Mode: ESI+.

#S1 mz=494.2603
# vs 50-100%
69.034 [C4H5O+] 494.261 [C22H40NO11+ precursor]
# s 20-50%
155.071 [C8H11O3+] 259.118 363.166 [C16H27O9+]
# m 5-20%
87.045 [C4H7O2+] 173.081 [C8H13O4+] 191.092 [C8H15O5+] 241.107 277.129 [C12H21O7+] 345.155 [C16H25O8+] 364.169 449.203 [C20H33O11+]
# w 0-5%
105.055 [C4H9O3+]
Call: Likely formula C22H36O11 ([M+NH4]+, ion C22H40NO11+). It comes off at 929 s.
Chance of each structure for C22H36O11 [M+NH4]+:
- CCOC(=O)CC(C)OC(=O)CC(C)OC(=O)CC(C)OC(=O)CC(C)OC(=O)CC(C)O (in silico): 0.22
- other: 0.78

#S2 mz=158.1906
# vs 50-100%
57.071 [C4H9+] 71.086 [C5H11+] 85.102 [C6H13+] 158.191 [C10H24N+ precursor]
# s 20-50%
72.045 112.076 131.086
# m 5-20%
84.081 95.050 98.061 114.055 117.070 140.071 141.019
Call: Ion formula C10H24N+; adduct and structure open. Likely class: Organonitrogen compounds. It comes off at 956 s.

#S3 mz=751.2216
# vs 50-100%
137.060 [C8H9O2+] 751.224 [C36H40NaO16+ precursor]
# s 20-50%
391.102 [C17H20NaO9+]
# m 5-20%
91.055 [C7H7+] 247.059 [C11H12NaO5+] 392.106
# w 0-5%
140.027 159.042 [C8H8NaO2+] 409.129 [C23H21O7+]
Call: Likely formula C36H40O16 ([M+Na]+, ion C36H40NaO16+). It comes off at 946 s.

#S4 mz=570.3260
# vs 50-100%
570.327 [C27H49NNaO10+ precursor]
# m 5-20%
408.275 [C21H39NNaO5+] 481.276 499.289 [C24H44NaO9+]
# w 0-5%
99.912 137.060 [C8H9O2+] 315.143 [C13H24NaO7+] 319.229 [C20H31O3+] 337.238 409.275 479.263 [C24H40NaO8+] 480.296 [C24H43NNaO7+] 482.285 500.293
Call: Likely formula C27H49NO10 ([M+Na]+, ion C27H49NNaO10+). It comes off at 978 s.

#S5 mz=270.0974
# vs 50-100%
126.055 [C6H8NO2+] 270.097 [C12H16NO6+ precursor]
# s 20-50%
67.055 [C5H7+] 81.034 [C5H5O+] 81.071 [C6H9+] 93.071 [C7H9+] 95.086 [C7H11+] 107.086 [C8H11+]
# m 5-20%
62.061 [C2H8NO+] 69.071 [C5H9+] 85.029 [C4H5O2+] 109.102 [C8H13+] 122.105 253.119
Call: Level 4: C12H15NO6 | [M+H]+. It comes off at 971 s.

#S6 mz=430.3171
# vs 50-100%
72.082 [C4H10N+]
# s 20-50%
118.087 [C5H12NO2+] 394.298 [C23H40NO4+]
# m 5-20%
55.055 [C4H7+] 69.071 [C5H9+] 74.061 [C3H8NO+] 79.055 [C6H7+] 81.071 [C6H9+] 95.086 [C7H11+] 120.066 [C4H10NO3+] 348.290 376.286 [C23H38NO3+] 395.303 412.314
Call: Likely formula C23H43NO6 ([M+H]+, ion C23H44NO6+). Likely class: Carboxylic acids and derivatives. It comes off at 960 s.

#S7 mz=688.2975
# vs 50-100%
181.050 [C9H9O4+] 191.071 [C11H11O3+]
# s 20-50%
167.071 [C9H11O3+] 225.076 [C11H13O5+] 417.155
# m 5-20%
131.049 [C9H7O+] 161.060 [C10H9O2+] 163.075 [C10H11O2+] 182.053 192.074 263.092 [C14H15O5+] 418.159 643.238 644.241
Call: Likely formula C35H42O13 ([M+NH4]+, ion C35H46NO13+). Likely class: Furanoid lignans. It comes off at 921 s.

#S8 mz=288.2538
# vs 50-100%
183.175 [C12H23O+] 288.254 [C16H34NO3+ precursor]
# s 20-50%
71.050 [C4H7O+]
# m 5-20%
57.071 [C4H9+] 67.055 [C5H7+] 69.071 [C5H9+] 71.086 [C5H11+] 81.071 [C6H9+] 83.086 [C6H11+] 95.086 [C7H11+] 109.102 [C8H13+] 123.117 [C9H15+] 141.128 [C9H17O+] 184.179
Call: Ion formula C16H34NO3+; adduct and structure open. It comes off at 949 s.

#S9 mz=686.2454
# vs 50-100%
177.055 [C10H9O3+]
# s 20-50%
145.029 [C9H5O2+] 339.108 [C16H19O8+]
# m 5-20%
131.050 [C9H7O+] 137.060 [C8H9O2+] 178.058
Call: Likely formula C34H36O14 ([M+NH4]+, ion C34H40NO14+). It comes off at 931 s.

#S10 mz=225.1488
# vs 50-100%
81.034 [C5H5O+] 95.050 [C6H7O+] 207.138 [C13H19O2+] 225.149 [C13H21O3+ precursor]
# s 20-50%
67.055 [C5H7+] 79.055 [C6H7+] 81.071 [C6H9+] 83.050 [C5H7O+] 91.055 [C7H7+] 93.071 [C7H9+] 95.086 [C7H11+] 97.065 [C6H9O+] 105.070 [C8H9+] 189.128 [C13H17O+]
Call: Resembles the [M+H-2H2O]+ spectrum of FA 18:2;O3 (m/z 293.2111); the precursor differs by -C5H8. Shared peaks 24, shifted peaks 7. Ion formula C13H21O3+. Treat the relationship as a lead only. It comes off at 922 s.

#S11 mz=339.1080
# vs 50-100%
177.055 [C10H9O3+]
# s 20-50%
145.029 [C9H5O2+] 321.098 [C16H17O7+]
# m 5-20%
81.034 [C5H5O+] 109.029 [C6H5O2+] 117.034 [C8H5O+] 178.059 339.110 [C16H19O8+ precursor]
# w 0-5%
69.034 [C4H5O+] 85.029 [C4H5O2+] 137.060 [C8H9O2+] 146.032 149.060 [C9H9O2+] 322.101
Call: Ion formula C16H19O8+; adduct and structure open. Likely class: Cinnamic acids and derivatives. It comes off at 928 s.

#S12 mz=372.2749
# vs 50-100%
372.276 [C20H38NO5+ precursor]
# s 20-50%
106.050 [C3H8NO3+]
# m 5-20%
60.045 [C2H6NO+] 67.055 [C5H7+] 81.071 [C6H9+] 95.086 [C7H11+] 121.102 [C9H13+] 291.197 [C18H27O3+] 309.206 354.266 [C20H36NO4+]
# w 0-5%
85.066 [C5H9O+] 95.050 [C6H7O+] 125.096 [C8H13O+] 311.251
Call: Ion formula C20H38NO5+; adduct and structure open. It comes off at 982 s.

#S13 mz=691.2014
# vs 50-100%
177.055 [C10H9O3+] 691.199 [C34H36NaO14+ precursor]
# s 20-50%
247.059 [C11H12NaO5+]
# m 5-20%
85.936 107.050 [C7H7O+] 131.049 [C9H7O+] 137.061 [C8H9O2+] 145.028 [C9H5O2+] 226.248 263.051 576.766
Call: Likely formula C34H36O14 ([M+Na]+, ion C34H36NaO14+). This ion alone may not settle the call. It comes off at 931 s.

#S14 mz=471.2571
# vs 50-100%
471.258 [C22H40NaO9+ precursor]
# s 20-50%
309.204 [C16H30NaO4+]
# w 0-5%
185.043 [C6H10NaO5+] 203.054 [C6H12NaO6+] 310.207
Call: Likely formula C22H40O9 ([M+Na]+, ion C22H40NaO9+). It comes off at 951 s.

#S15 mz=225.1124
# vs 50-100%
57.034 [C3H5O+]
# s 20-50%
154.063 [C8H10O3+•] 169.087 [C9H13O3+]
# m 5-20%
69.071 [C5H9+] 81.071 [C6H9+] 83.086 [C6H11+] 93.071 [C7H9+] 95.086 [C7H11+] 97.102 [C7H13+] 111.117 [C8H15+] 121.102 [C9H13+] 184.207 207.114 208.096
Call: Likely formula C12H16O4 ([M+H]+, ion C12H17O4+). It comes off at 976 s.

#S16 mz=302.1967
# vs 50-100%
106.050 [C3H8NO3+]
# s 20-50%
60.045 [C2H6NO+] 81.071 [C6H9+] 88.040 [C3H6NO2+] 95.086 [C7H11+] 102.092 [C5H12NO+] 284.187 [C15H26NO4+] 302.196 [C15H28NO5+ precursor]
# m 5-20%
67.055 [C5H7+] 69.071 [C5H9+] 105.070 [C8H9+] 109.101 [C8H13+] 121.102 [C9H13+] 256.104
Call: Likely formula C15H27NO5 ([M+H]+, ion C15H28NO5+). It comes off at 926 s.

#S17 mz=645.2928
# vs 50-100%
613.268 [C34H37N4O7+] 614.273
# s 20-50%
166.086 [C9H12NO2+] 285.124 [C16H17N2O3+] 297.124 [C17H17N2O3+] 337.120 [C19H17N2O4+] 522.224 645.294 [C35H41N4O8+ precursor]
# m 5-20%
136.076 [C8H10NO+] 138.091 [C8H12NO+] 204.066 [C11H10NO3+] 267.114 [C16H15N2O2+] 279.113 490.198
Call: Likely formula C35H40N4O8 ([M+H]+, ion C35H41N4O8+). Likely class: Tetrapyrroles and derivatives. It comes off at 974 s.
Chance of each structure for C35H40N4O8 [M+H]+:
- C=CC1=C(C)C(Cc2[nH]c(C3c4[nH]c(Cc5[nH]c(C=O)c(C)c5CCO)c(C)c4C(=O)C3C(=O)OC)c(CCC(=O)O)c2C)NC1=O: 0.30
- other: 0.70

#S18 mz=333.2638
# vs 50-100%
67.055 [C5H7+] 81.071 [C6H9+] 95.086 [C7H11+] 137.060 [C8H9O2+] 279.233 [C18H31O2+]
# s 20-50%
60.045 69.071 [C5H9+] 109.102 [C8H13+] 121.102 [C9H13+] 224.085 305.120
# m 5-20%
97.065 [C6H9O+] 107.086 [C8H11+] 123.118 [C9H15+]
Call: Likely formula C18H36O5 ([M+H]+, ion C18H37O5+). Likely class: Fatty Acyls. It comes off at 943 s.

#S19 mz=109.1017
# vs 50-100%
67.055 [C5H7+] 109.102 [C8H13+ precursor]
# s 20-50%
81.071 [C6H9+] 82.066
# m 5-20%
55.055 [C4H7+] 68.058 81.034
# w 0-5%
79.055 [C6H7+] 82.074
Call: Ion formula C8H13+; adduct and structure open. It comes off at 972 s.

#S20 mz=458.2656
# vs 50-100%
157.065 [C11H9O+]
# s 20-50%
256.134 [C16H18NO2+]
# m 5-20%
72.082 [C4H10N+] 86.097 [C5H12N+] 129.070 [C10H9+] 158.069 228.139 [C15H18NO+] 257.137
# w 0-5%
132.102 [C6H14NO2+] 203.140 [C9H19N2O3+]
Call: Likely formula C25H35N3O5 ([M+H]+, ion C25H36N3O5+). It comes off at 978 s.

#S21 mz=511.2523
# vs 50-100%
511.252 [C24H40NaO10+ precursor]
# s 20-50%
289.054 [C9H14NaO9+]
# w 0-5%
84.082 203.053 [C6H12NaO6+] 245.065 [C8H14NaO7+] 250.055 271.043 [C9H12NaO8+] 290.059 320.150 493.236
Call: Likely formula C24H40O10 ([M+Na]+, ion C24H40NaO10+). It comes off at 939 s.

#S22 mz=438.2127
# vs 50-100%
259.134 [C16H19O3+]
# s 20-50%
121.065 [C8H9O+] 151.076 [C9H11O2+] 165.091 [C10H13O2+] 260.137
# m 5-20%
85.029 [C4H5O2+]
# w 0-5%
93.071 [C7H9+]
Call: Likely formula C22H28O8 ([M+NH4]+, ion C22H32NO8+). Likely class: Stilbenes. It comes off at 939 s.
Chance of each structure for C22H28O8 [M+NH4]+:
- COc1cc(CCc2cccc(OC3OC(CO)C(O)C(O)C3O)c2)cc(OC)c1 (in silico): 0.06
- COc1ccc(CCc2cccc(OC3OC(CO)C(O)C(O)C3O)c2)cc1OC: 0.06
- other: 0.88

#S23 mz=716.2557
# vs 50-100%
177.055 [C10H9O3+]
# s 20-50%
145.029 [C9H5O2+]
# m 5-20%
137.060 [C8H9O2+] 178.058 189.055 [C11H9O3+] 339.108 [C16H19O8+] 351.108 [C17H19O8+]
# w 0-5%
207.066 [C11H11O4+] 321.097
Call: Likely formula C35H38O15 ([M+NH4]+, ion C35H42NO15+). Likely class: Organooxygen compounds. It comes off at 927 s.

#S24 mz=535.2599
# vs 50-100%
131.050 [C9H7O+] 268.134 [C17H18NO2+]
# s 20-50%
121.065 [C8H9O+]
# m 5-20%
103.055 [C8H7+] 132.053 269.138
# w 0-5%
122.068
Call: Ion formula C34H35N2O4+; adduct and structure open. It comes off at 940 s.

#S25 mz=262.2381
# vs 50-100%
262.239 [C14H32NO3+ precursor]
# s 20-50%
214.217 [C13H28NO+]
# m 5-20%
56.050 [C3H6N+] 74.061 [C3H8NO+] 88.076 [C4H10NO+] 107.086 [C8H11+] 111.045 118.087 [C5H12NO2+] 122.082 [C4H12NO3+] 215.220
# w 0-5%
57.071 [C4H9+] 58.066 [C3H8N+] 83.050 [C5H7O+] 121.102 [C9H13+]
Call: Ion formula C14H32NO3+; adduct and structure open. It comes off at 978 s.

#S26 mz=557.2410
# vs 50-100%
290.116 [C17H17NNaO2+]
# m 5-20%
57.050 58.070 121.928 146.082 [C6H12NO3+] 234.990 235.197 242.094 [C16H13NNa+] 291.121 371.196 462.078 541.822 551.776
Call: Ion formula C34H34N2NaO4+; adduct and structure open. This ion alone may not settle the call. It comes off at 942 s.

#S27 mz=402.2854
# vs 50-100%
106.051 [C3H8NO3+] 210.090 [C11H14O4+•]
# s 20-50%
60.045 [C2H6NO+] 81.071 [C6H9+] 95.086 [C7H11+] 154.062 [C8H10O3+•] 167.071 [C9H11O3+] 181.087 [C10H13O3+] 209.082 [C11H13O4+] 366.266 [C21H36NO4+] 384.277 [C21H38NO5+]
# m 5-20%
88.040 [C3H6NO2+] 340.249 [C19H34NO4+] 367.267
Call: Likely formula C21H39NO6 ([M+H]+, ion C21H40NO6+). It comes off at 937 s.

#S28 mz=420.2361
# vs 50-100%
420.237 [C21H35NNaO6+ precursor]
# m 5-20%
349.200 [C18H30NaO5+] 402.228 [C21H33NNaO5+]
# w 0-5%
71.086 [C5H11+] 81.070 [C6H9+] 85.029 [C4H5O2+] 107.050 [C7H7O+] 128.033 [C3H7NNaO3+] 167.071 [C9H11O3+] 179.118 330.205 [C18H29NNaO3+] 331.188 350.202 384.216
Call: Likely formula C21H35NO6 ([M+Na]+, ion C21H35NNaO6+). It comes off at 925 s.

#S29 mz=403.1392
# vs 50-100%
167.071 [C9H11O3+] 181.086 [C10H13O3+] 209.081 [C11H13O4+] 210.089 [C11H14O4+•]
# s 20-50%
106.050 121.065 [C8H9O+] 154.063 [C8H10O3+•] 177.055 [C10H9O3+] 181.050 [C9H9O4+] 403.136 [C21H23O8+ precursor]
# m 5-20%
60.045 179.071 [C10H11O3+] 221.082 [C12H13O4+] 367.267
Call: Likely formula C21H22O8 ([M+H]+, ion C21H23O8+). Likely class: Organooxygen compounds. It comes off at 935 s.

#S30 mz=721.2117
# vs 50-100%
177.055 [C10H9O3+] 721.212 [C35H38NaO15+ precursor]
# s 20-50%
137.060 [C8H9O2+] 145.029 [C9H5O2+] 247.058 [C11H12NaO5+]
# m 5-20%
159.042 [C8H8NaO2+] 178.059 248.061 361.090 [C16H18NaO8+] 585.156
# w 0-5%
81.034 [C5H5O+] 117.034 [C8H5O+] 138.064 146.032
Call: Likely formula C35H38O15 ([M+Na]+, ion C35H38NaO15+). This ion alone may not settle the call. It comes off at 928 s.

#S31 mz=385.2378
# vs 50-100%
69.071 [C5H9+] 81.071 [C6H9+] 102.092
# s 20-50%
67.055 [C5H7+] 79.055 [C6H7+] 90.056 91.055 [C7H7+] 93.071 [C7H9+] 99.081 [C6H11O+] 105.070 [C8H9+] 117.071 [C9H9+] 120.066 125.096 [C8H13O+] 367.268
Call: Ion formula C24H33O4+; adduct and structure open. It comes off at 981 s.

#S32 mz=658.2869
# vs 50-100%
137.060 [C8H9O2+] 151.040 [C8H7O3+] 181.050 [C9H9O4+] 191.071 [C11H11O3+] 387.145 [C21H23O7+]
# s 20-50%
131.050 [C9H7O+] 163.076 [C10H11O2+] 225.076 [C11H13O5+] 613.228
# m 5-20%
103.055 [C8H7+] 167.070 [C9H11O3+] 263.091 388.147 614.232
Call: Likely formula C34H40O12 ([M+NH4]+, ion C34H44NO12+). Likely class: Furanoid lignans. It comes off at 936 s.

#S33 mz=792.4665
# vs 50-100%
70.066 [C4H8N+] 120.081 [C8H10N+] 127.087 [C6H11N2O+] 155.082 [C7H11N2O2+] 661.374 [C36H49N6O6+] 792.466 [C42H62N7O8+ precursor]
# s 20-50%
86.097 [C5H12N+] 217.134 [C13H17N2O+] 302.150 562.305 [C31H40N5O5+]
# m 5-20%
233.166 [C14H21N2O+] 245.129 [C14H17N2O2+] 415.236 662.371
Call: Likely formula C42H61N7O8 ([M+H]+, ion C42H62N7O8+). Likely class: Polypeptides. It comes off at 982 s.

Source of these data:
Source: Cyrtopodium glutiniferum
MS platform: Q Exactive Plus
Preparation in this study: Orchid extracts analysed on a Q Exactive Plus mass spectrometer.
Data set: Cyrtopodium glutiniferum Atlantic Forest
Repository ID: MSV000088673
